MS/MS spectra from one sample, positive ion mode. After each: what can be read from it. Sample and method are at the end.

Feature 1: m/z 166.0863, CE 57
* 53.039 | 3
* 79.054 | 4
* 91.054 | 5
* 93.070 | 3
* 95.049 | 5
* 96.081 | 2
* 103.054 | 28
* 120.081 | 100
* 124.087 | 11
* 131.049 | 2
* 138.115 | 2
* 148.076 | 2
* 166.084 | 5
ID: Putatively Phenylalanine (C9H11NO2, [M+H]+): NC(Cc1ccccc1)C(=O)O. RT = 1.0 min.
Peaks: 120.081 = C8H10N+ (loss of CH2O2); 103.054 = C8H7+ (loss of CH5NO2); 95.049 = C6H7O+ (loss of C3H5NO); 93.070 = C7H9+ (loss of C2H3NO2); 91.054 = C7H7+ (loss of C2H5NO2); 79.054 = C6H7+ (loss of C3H5NO2); 53.039 = C4H5+

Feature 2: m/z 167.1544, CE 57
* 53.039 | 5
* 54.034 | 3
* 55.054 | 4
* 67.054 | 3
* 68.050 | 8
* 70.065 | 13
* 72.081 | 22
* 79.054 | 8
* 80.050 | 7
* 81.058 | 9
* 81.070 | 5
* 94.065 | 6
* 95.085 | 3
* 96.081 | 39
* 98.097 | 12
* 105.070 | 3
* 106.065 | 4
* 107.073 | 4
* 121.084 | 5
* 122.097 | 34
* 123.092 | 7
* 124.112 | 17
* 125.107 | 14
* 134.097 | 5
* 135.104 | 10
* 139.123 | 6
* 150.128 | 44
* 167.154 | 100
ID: The ion is C10H19N2+. Class: Organonitrogen compounds. RT = 1.3 min.
Peaks: 167.154 = C10H19N2+ (precursor); 150.128 = C10H16N+ (loss of NH3); 139.123 = C8H15N2+ (loss of C2H4); 135.104 = C9H13N+•; 125.107 = C7H13N2+ (loss of C3H6); 124.112 = C8H14N+ (loss of C2H5N); 123.092 = C7H11N2+ (loss of C3H8); 122.097 = C8H12N+ (loss of C2H7N); 98.097 = C6H12N+ (loss of C4H7N); 96.081 = C6H10N+ (loss of C4H9N); 95.085 = C7H11+ (loss of C3H8N2); 94.065 = C6H8N+ (loss of C4H11N); 81.070 = C6H9+ (loss of C4H10N2); 80.050 = C5H6N+ (loss of C5H13N); 79.054 = C6H7+ (loss of C4H12N2); 72.081 = C4H10N+ (loss of C6H9N); 70.065 = C4H8N+ (loss of C6H11N); 68.050 = C4H6N+ (loss of C6H13N); 67.054 = C5H7+; 55.054 = C4H7+; 54.034 = C3H4N+; 53.039 = C4H5+

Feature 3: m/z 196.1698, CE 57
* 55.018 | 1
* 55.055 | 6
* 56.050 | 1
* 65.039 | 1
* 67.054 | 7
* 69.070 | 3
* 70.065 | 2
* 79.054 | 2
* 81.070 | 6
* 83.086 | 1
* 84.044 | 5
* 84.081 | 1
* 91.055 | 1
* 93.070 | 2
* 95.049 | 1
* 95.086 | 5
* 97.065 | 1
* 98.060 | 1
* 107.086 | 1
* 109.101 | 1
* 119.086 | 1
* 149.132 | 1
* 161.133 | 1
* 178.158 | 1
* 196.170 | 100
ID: Likely formula C12H21NO ([M+H]+, ion C12H22NO+). RT = 1.2 min.
Structure candidates for C12H21NO [M+H]+, most likely first: 5-[(E)-oct-1-enyl]pyrrolidin-2-one, CCCCCCC=CC1CCC(=O)N1 0.16; not listed 0.84
Peaks: 196.170 = C12H22NO+ (precursor); 178.158 = C12H20N+ (loss of H2O); 161.133 = C12H17+ (loss of H2O + NH3); 149.132 = C11H17+ (loss of CH5NO); 119.086 = C9H11+ (loss of C3H11NO); 109.101 = C8H13+ (loss of C4H9NO); 107.086 = C8H11+ (loss of C4H11NO); 98.060 = C5H8NO+ (loss of C7H14); 97.065 = C6H9O+ (loss of C6H13N); 95.086 = C7H11+; 95.049 = C6H7O+; 93.070 = C7H9+; 91.055 = C7H7+; 84.081 = C5H10N+; 84.044 = C4H6NO+; 83.086 = C6H11+; 81.070 = C6H9+; 79.054 = C6H7+; 70.065 = C4H8N+; 69.070 = C5H9+; 67.054 = C5H7+; 65.039 = C5H5+; 56.050 = C3H6N+; 55.055 = C4H7+; 55.018 = C3H3O+

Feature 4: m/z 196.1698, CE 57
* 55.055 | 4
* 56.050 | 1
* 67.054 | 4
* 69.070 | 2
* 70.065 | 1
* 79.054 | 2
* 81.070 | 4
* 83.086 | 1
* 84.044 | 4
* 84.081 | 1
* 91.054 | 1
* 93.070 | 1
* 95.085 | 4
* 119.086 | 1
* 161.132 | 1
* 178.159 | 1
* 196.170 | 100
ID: The ion is C12H22NO+. RT = 1.1 min.
Peaks: 196.170 = C12H22NO+ (precursor); 178.159 = C12H20N+ (loss of H2O); 161.132 = C12H17+ (loss of H2O + NH3); 119.086 = C9H11+ (loss of C3H11NO); 95.085 = C7H11+; 93.070 = C7H9+; 91.054 = C7H7+; 84.081 = C5H10N+; 84.044 = C4H6NO+; 83.086 = C6H11+; 81.070 = C6H9+; 79.054 = C6H7+; 70.065 = C4H8N+; 69.070 = C5H9+; 67.054 = C5H7+; 56.050 = C3H6N+; 55.055 = C4H7+

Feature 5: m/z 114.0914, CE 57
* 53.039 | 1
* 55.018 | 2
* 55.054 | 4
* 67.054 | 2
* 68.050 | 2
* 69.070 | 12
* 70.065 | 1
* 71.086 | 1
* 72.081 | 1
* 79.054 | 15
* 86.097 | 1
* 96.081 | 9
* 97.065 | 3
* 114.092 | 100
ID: The ion is C6H12NO+. RT = 1.3 min.
Peaks: 114.092 = C6H12NO+ (precursor); 97.065 = C6H9O+ (loss of NH3); 96.081 = C6H10N+ (loss of H2O); 86.097 = C5H12N+ (loss of CO); 79.054 = C6H7+ (loss of H2O + NH3); 72.081 = C4H10N+ (loss of C2H2O); 71.086 = C5H11+ (loss of HNCO); 70.065 = C4H8N+ (loss of C2H4O); 69.070 = C5H9+ (loss of CH3NO); 68.050 = C4H6N+ (loss of C2H6O); 67.054 = C5H7+ (loss of CH5NO); 55.054 = C4H7+ (loss of C2H5NO); 55.018 = C3H3O+ (loss of C3H9N); 53.039 = C4H5+ (loss of C2H7NO)

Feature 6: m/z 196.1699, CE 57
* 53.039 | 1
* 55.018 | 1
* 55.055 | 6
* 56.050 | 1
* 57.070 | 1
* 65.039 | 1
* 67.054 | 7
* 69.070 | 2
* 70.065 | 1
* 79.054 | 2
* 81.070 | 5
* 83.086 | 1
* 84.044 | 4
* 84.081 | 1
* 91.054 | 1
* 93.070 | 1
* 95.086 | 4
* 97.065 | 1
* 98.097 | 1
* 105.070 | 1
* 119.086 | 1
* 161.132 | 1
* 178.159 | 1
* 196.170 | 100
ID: Likely formula C12H21NO ([M+H]+, ion C12H22NO+). RT = 1.3 min.
Structure candidates for C12H21NO [M+H]+, most likely first: 5-[(E)-oct-1-enyl]pyrrolidin-2-one, CCCCCCC=CC1CCC(=O)N1 0.16; not listed 0.84
Peaks: 196.170 = C12H22NO+ (precursor); 178.159 = C12H20N+ (loss of H2O); 161.132 = C12H17+ (loss of H2O + NH3); 119.086 = C9H11+ (loss of C3H11NO); 105.070 = C8H9+ (loss of C4H13NO); 98.097 = C6H12N+ (loss of C6H10O); 97.065 = C6H9O+ (loss of C6H13N); 95.086 = C7H11+; 93.070 = C7H9+; 91.054 = C7H7+; 84.081 = C5H10N+; 84.044 = C4H6NO+; 83.086 = C6H11+; 81.070 = C6H9+; 79.054 = C6H7+; 70.065 = C4H8N+; 69.070 = C5H9+; 67.054 = C5H7+; 65.039 = C5H5+; 57.070 = C4H9+; 56.050 = C3H6N+; 55.055 = C4H7+; 55.018 = C3H3O+; 53.039 = C4H5+

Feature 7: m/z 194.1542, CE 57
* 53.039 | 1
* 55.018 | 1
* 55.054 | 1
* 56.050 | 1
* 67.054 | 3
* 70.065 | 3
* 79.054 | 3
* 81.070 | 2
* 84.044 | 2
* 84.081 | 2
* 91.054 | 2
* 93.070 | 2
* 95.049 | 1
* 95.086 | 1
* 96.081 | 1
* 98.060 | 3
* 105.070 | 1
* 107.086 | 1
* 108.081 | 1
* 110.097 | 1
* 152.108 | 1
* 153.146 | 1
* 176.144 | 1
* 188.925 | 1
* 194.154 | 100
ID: Likely formula C12H19NO ([M+H]+, ion C12H20NO+). RT = 1.2 min.
Structure candidates for C12H19NO [M+H]+, most likely first: 1-azatricyclo[7.3.1.05,13]tridecan-2-one, O=C1CCC2CCCC3CCCN1C32 0.15; 4-methyl-9-azatricyclo[7.3.0.03,5]dodecan-8-one, CC1C2CCC(=O)N3CCCC3CC12 0.06; C=CCC1CCCC(=O)N2CCCC12 0.05; not listed 0.74
Peaks: 194.154 = C12H20NO+ (precursor); 176.144 = C12H18N+ (loss of H2O); 152.108 = C9H14NO+ (loss of C3H6); 110.097 = C7H12N+ (loss of C5H8O); 108.081 = C7H10N+ (loss of C5H10O); 107.086 = C8H11+ (loss of C4H9NO); 105.070 = C8H9+ (loss of C4H11NO); 98.060 = C5H8NO+ (loss of C7H12); 96.081 = C6H10N+ (loss of C6H10O); 95.086 = C7H11+ (loss of C5H9NO); 95.049 = C6H7O+ (loss of C6H13N); 93.070 = C7H9+; 91.054 = C7H7+; 84.081 = C5H10N+; 84.044 = C4H6NO+; 81.070 = C6H9+; 79.054 = C6H7+; 70.065 = C4H8N+; 67.054 = C5H7+; 56.050 = C3H6N+; 55.054 = C4H7+; 55.018 = C3H3O+; 53.039 = C4H5+

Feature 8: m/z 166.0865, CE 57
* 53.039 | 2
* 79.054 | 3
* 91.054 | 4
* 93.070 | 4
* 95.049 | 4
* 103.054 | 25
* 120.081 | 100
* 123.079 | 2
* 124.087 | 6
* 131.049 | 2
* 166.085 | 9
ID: Level 2: Phenylalanine | C9H11NO2 | [M+H]+ | NC(Cc1ccccc1)C(=O)O. RT = 1.2 min.
Peaks: 166.085 = C9H12NO2+ (precursor); 120.081 = C8H10N+ (loss of CH2O2); 103.054 = C8H7+ (loss of CH5NO2); 95.049 = C6H7O+ (loss of C3H5NO); 93.070 = C7H9+ (loss of C2H3NO2); 91.054 = C7H7+ (loss of C2H5NO2); 79.054 = C6H7+ (loss of C3H5NO2); 53.039 = C4H5+

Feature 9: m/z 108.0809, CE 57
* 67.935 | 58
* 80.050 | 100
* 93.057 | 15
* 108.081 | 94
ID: Likely formula C7H9N ([M+H]+, ion C7H10N+). RT = 1.0 min.
Structure candidates for C7H9N [M+H]+, most likely first: 3-ethylpyridine, CCc1cccnc1 0.21; 2-ethylpyridine, CCc1ccccn1 0.08; not listed 0.71
Peaks: 108.081 = C7H10N+ (precursor); 93.057 = C6H7N+•; 80.050 = C5H6N+ (loss of C2H4)

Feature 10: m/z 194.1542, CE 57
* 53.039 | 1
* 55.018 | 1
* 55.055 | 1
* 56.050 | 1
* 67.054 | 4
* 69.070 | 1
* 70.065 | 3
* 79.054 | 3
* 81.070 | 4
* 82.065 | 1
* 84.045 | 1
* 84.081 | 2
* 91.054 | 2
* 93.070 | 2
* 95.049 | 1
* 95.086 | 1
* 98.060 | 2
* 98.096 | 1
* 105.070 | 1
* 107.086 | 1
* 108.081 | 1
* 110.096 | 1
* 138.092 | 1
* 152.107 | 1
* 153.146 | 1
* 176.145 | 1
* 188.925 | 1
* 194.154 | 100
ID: Likely formula C12H19NO ([M+H]+, ion C12H20NO+). RT = 1.3 min.
Structure candidates for C12H19NO [M+H]+, most likely first: 1-azatricyclo[7.3.1.05,13]tridecan-2-one, O=C1CCC2CCCC3CCCN1C32 0.15; 4-methyl-9-azatricyclo[7.3.0.03,5]dodecan-8-one, CC1C2CCC(=O)N3CCCC3CC12 0.06; C=CCC1CCCC(=O)N2CCCC12 0.05; not listed 0.74
Peaks: 194.154 = C12H20NO+ (precursor); 176.145 = C12H18N+ (loss of H2O); 152.107 = C9H14NO+ (loss of C3H6); 138.092 = C8H12NO+ (loss of C4H8); 110.096 = C7H12N+ (loss of C5H8O); 108.081 = C7H10N+ (loss of C5H10O); 107.086 = C8H11+ (loss of C4H9NO); 105.070 = C8H9+ (loss of C4H11NO); 98.096 = C6H12N+ (loss of C6H8O); 98.060 = C5H8NO+ (loss of C7H12); 95.086 = C7H11+ (loss of C5H9NO); 95.049 = C6H7O+ (loss of C6H13N); 93.070 = C7H9+; 91.054 = C7H7+; 84.081 = C5H10N+; 84.045 = C4H6NO+; 82.065 = C5H8N+; 81.070 = C6H9+; 79.054 = C6H7+; 70.065 = C4H8N+; 69.070 = C5H9+; 67.054 = C5H7+; 56.050 = C3H6N+; 55.055 = C4H7+; 55.018 = C3H3O+; 53.039 = C4H5+

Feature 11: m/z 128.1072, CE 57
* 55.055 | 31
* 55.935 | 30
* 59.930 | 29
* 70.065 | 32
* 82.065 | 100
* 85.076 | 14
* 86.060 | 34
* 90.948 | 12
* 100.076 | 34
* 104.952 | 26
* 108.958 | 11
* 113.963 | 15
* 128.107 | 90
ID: The ion is C7H14NO+. RT = 1.2 min.
Peaks: 128.107 = C7H14NO+ (precursor); 100.076 = C5H10NO+ (loss of C2H4); 86.060 = C4H8NO+ (loss of C3H6); 82.065 = C5H8N+ (loss of C2H6O); 70.065 = C4H8N+ (loss of C3H6O); 55.055 = C4H7+ (loss of C3H7NO)

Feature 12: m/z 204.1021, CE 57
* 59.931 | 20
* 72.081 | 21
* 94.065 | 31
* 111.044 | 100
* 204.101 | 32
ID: The ion is C12H14NO2+. RT = 1.1 min.
Peaks: 204.101 = C12H14NO2+ (precursor); 111.044 = C6H7O2+ (loss of C6H7N); 94.065 = C6H8N+; 72.081 = C4H10N+

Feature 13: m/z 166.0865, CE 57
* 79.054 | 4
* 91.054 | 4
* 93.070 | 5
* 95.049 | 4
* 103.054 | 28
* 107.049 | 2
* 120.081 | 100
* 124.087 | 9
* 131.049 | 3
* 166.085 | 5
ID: Neutral formula C9H11NO2 ([M+H]+); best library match Phenylalanine, SMILES NC(Cc1ccccc1)C(=O)O. RT = 1.3 min.
Peaks: 166.085 = C9H12NO2+ (precursor); 120.081 = C8H10N+ phenylalanine immonium; 107.049 = C7H7O+ (loss of C2H5NO); 103.054 = C8H7+ (loss of CH5NO2); 95.049 = C6H7O+ (loss of C3H5NO); 93.070 = C7H9+ (loss of C2H3NO2); 91.054 = C7H7+ benzyl/tropylium; 79.054 = C6H7+ (loss of C3H5NO2)

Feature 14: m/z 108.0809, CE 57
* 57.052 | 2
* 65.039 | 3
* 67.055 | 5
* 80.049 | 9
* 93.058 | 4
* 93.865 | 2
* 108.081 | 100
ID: The ion is C7H10N+. RT = 1.1 min.
Peaks: 108.081 = C7H10N+ (precursor); 93.058 = C6H7N+•; 80.049 = C5H6N+ (loss of C2H4); 67.055 = C5H7+ (loss of C2H3N); 65.039 = C5H5+ (loss of C2H5N)

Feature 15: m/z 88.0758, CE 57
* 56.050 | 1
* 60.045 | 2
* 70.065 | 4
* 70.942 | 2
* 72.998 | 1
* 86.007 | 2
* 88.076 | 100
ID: Likely formula C4H9NO ([M+H]+, ion C4H10NO+). RT = 1.3 min.
Structure candidates for C4H9NO [M+H]+, most likely first: butanal oxime, CCCC=NO 0.17; Butyramide, CCCC(N)=O 0.05; N-butan-2-ylidenehydroxylamine, CCC(C)=NO 0.04; not listed 0.74
Peaks: 88.076 = C4H10NO+ (precursor); 70.065 = C4H8N+ (loss of H2O); 60.045 = C2H6NO+ (loss of C2H4); 56.050 = C3H6N+ (loss of CH4O)

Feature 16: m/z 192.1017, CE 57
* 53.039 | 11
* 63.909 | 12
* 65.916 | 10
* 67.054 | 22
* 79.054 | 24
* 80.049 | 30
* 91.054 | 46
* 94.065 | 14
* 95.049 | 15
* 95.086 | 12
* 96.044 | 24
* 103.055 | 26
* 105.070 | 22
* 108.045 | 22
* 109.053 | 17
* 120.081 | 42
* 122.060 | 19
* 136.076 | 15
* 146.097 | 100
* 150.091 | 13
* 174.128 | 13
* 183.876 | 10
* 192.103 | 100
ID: The ion is C11H14NO2+. RT = 1.2 min.
Peaks: 192.103 = C11H14NO2+ (precursor); 150.091 = C9H12NO+ (loss of C2H2O); 146.097 = C10H12N+ (loss of CH2O2); 136.076 = C8H10NO+ (loss of C3H4O); 122.060 = C7H8NO+ (loss of C4H6O); 120.081 = C8H10N+ (loss of C3H4O2); 109.053 = C6H7NO+•; 108.045 = C6H6NO+ (loss of C5H8O); 105.070 = C8H9+ (loss of C3H5NO2); 103.055 = C8H7+ (loss of C3H7NO2); 96.044 = C5H6NO+ (loss of C6H8O); 95.086 = C7H11+ (loss of C4H3NO2); 95.049 = C6H7O+ (loss of C5H7NO); 94.065 = C6H8N+ (loss of C5H6O2); 91.054 = C7H7+; 80.049 = C5H6N+; 79.054 = C6H7+; 67.054 = C5H7+; 53.039 = C4H5+

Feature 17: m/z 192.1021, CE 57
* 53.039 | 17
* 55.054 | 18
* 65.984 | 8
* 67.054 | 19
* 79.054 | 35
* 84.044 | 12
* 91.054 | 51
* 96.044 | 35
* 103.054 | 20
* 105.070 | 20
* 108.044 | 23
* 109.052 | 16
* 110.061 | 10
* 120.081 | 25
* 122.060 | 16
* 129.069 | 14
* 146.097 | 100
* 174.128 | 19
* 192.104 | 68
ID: The ion is C11H14NO2+. RT = 1.2 min.
Peaks: 192.104 = C11H14NO2+ (precursor); 146.097 = C10H12N+ (loss of CH2O2); 129.069 = C10H9+ (loss of CH5NO2); 122.060 = C7H8NO+ (loss of C4H6O); 120.081 = C8H10N+ (loss of C3H4O2); 110.061 = C6H8NO+ (loss of C5H6O); 109.052 = C6H7NO+•; 108.044 = C6H6NO+ (loss of C5H8O); 105.070 = C8H9+ (loss of C3H5NO2); 103.054 = C8H7+ (loss of C3H7NO2); 96.044 = C5H6NO+ (loss of C6H8O); 91.054 = C7H7+; 84.044 = C4H6NO+; 79.054 = C6H7+; 67.054 = C5H7+; 55.054 = C4H7+; 53.039 = C4H5+

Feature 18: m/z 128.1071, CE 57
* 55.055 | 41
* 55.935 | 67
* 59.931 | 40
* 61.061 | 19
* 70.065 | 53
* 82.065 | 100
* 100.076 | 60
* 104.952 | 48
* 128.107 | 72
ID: The ion is C7H14NO+. RT = 1.3 min.
Peaks: 128.107 = C7H14NO+ (precursor); 100.076 = C5H10NO+ (loss of C2H4); 82.065 = C5H8N+ (loss of C2H6O); 70.065 = C4H8N+ (loss of C3H6O); 55.055 = C4H7+ (loss of C3H7NO)

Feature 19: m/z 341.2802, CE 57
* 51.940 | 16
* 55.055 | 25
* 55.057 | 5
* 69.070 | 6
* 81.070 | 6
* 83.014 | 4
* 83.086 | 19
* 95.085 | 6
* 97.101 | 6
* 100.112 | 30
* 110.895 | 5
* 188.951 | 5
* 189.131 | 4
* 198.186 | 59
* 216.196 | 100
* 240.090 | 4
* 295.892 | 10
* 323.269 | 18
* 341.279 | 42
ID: Neutral formula C19H36N2O3 ([M+H]+); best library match CUDA (internal standard), SMILES O=C(O)CCCCCCCCCCCNC(=O)NC1CCCCC1. Chain, branch and double-bond positions are not determined. RT = 1.2 min.
Peaks: 341.279 = C19H37N2O3+ (precursor); 323.269 = C19H35N2O2+ (loss of H2O); 216.196 = C12H26NO2+; 198.186 = C12H24NO+; 100.112 = C6H14N+; 97.101 = C7H13+; 95.085 = C7H11+; 83.086 = C6H11+; 81.070 = C6H9+; 69.070 = C5H9+; 55.055 = C4H7+

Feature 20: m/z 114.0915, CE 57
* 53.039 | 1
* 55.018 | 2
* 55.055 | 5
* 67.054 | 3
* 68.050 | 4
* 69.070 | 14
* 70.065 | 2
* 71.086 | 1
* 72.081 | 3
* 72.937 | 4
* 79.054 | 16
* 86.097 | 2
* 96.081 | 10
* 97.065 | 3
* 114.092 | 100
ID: The ion is C6H12NO+. RT = 1.2 min.
Peaks: 114.092 = C6H12NO+ (precursor); 97.065 = C6H9O+ (loss of NH3); 96.081 = C6H10N+ (loss of H2O); 86.097 = C5H12N+ (loss of CO); 79.054 = C6H7+ (loss of H2O + NH3); 72.081 = C4H10N+ (loss of C2H2O); 71.086 = C5H11+ (loss of HNCO); 70.065 = C4H8N+ (loss of C2H4O); 69.070 = C5H9+ (loss of CH3NO); 68.050 = C4H6N+ (loss of C2H6O); 67.054 = C5H7+ (loss of CH5NO); 55.055 = C4H7+ (loss of C2H5NO); 55.018 = C3H3O+ (loss of C3H9N); 53.039 = C4H5+ (loss of C2H7NO)

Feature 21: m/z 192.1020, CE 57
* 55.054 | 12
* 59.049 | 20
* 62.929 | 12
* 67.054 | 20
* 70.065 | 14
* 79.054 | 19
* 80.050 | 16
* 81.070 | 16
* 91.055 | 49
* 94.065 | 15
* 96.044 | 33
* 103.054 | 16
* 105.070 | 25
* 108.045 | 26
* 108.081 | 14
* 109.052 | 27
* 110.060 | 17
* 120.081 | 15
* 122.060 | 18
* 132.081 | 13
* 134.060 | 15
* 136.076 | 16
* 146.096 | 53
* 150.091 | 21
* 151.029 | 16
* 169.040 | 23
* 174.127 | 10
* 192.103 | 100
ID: The ion is C11H14NO2+. RT = 1.1 min.
Peaks: 192.103 = C11H14NO2+ (precursor); 150.091 = C9H12NO+ (loss of C2H2O); 146.096 = C10H12N+ (loss of CH2O2); 136.076 = C8H10NO+ (loss of C3H4O); 134.060 = C8H8NO+ (loss of C3H6O); 132.081 = C9H10N+ (loss of C2H4O2); 122.060 = C7H8NO+ (loss of C4H6O); 120.081 = C8H10N+ (loss of C3H4O2); 110.060 = C6H8NO+ (loss of C5H6O); 109.052 = C6H7NO+•; 108.081 = C7H10N+ (loss of C4H4O2); 108.045 = C6H6NO+ (loss of C5H8O); 105.070 = C8H9+ (loss of C3H5NO2); 103.054 = C8H7+ (loss of C3H7NO2); 96.044 = C5H6NO+ (loss of C6H8O); 94.065 = C6H8N+ (loss of C5H6O2); 91.055 = C7H7+; 81.070 = C6H9+; 80.050 = C5H6N+; 79.054 = C6H7+; 70.065 = C4H8N+; 67.054 = C5H7+; 59.049 = C3H7O+; 55.054 = C4H7+

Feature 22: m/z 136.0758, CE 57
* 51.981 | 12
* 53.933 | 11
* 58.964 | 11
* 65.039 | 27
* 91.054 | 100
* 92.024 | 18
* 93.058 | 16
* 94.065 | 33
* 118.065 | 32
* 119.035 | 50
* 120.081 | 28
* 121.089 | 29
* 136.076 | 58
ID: The ion is C8H10NO+. RT = 1.1 min.
Peaks: 136.076 = C8H10NO+ (precursor); 118.065 = C8H8N+ (loss of H2O); 94.065 = C6H8N+ (loss of C2H2O); 91.054 = C7H7+ (loss of CH3NO); 65.039 = C5H5+ (loss of C3H5NO)

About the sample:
Species named by the depositors: Eggerthella lenta
Acquired on: Thermo Q Exactive HF hybrid Orbitrap
This injection: time point: TP3; sample: HR_c_TP3i_2; chromatography: HILIC; ACQUITY UPLC BEH Amide (150 x 2.1mm,1.7um)
Dataset: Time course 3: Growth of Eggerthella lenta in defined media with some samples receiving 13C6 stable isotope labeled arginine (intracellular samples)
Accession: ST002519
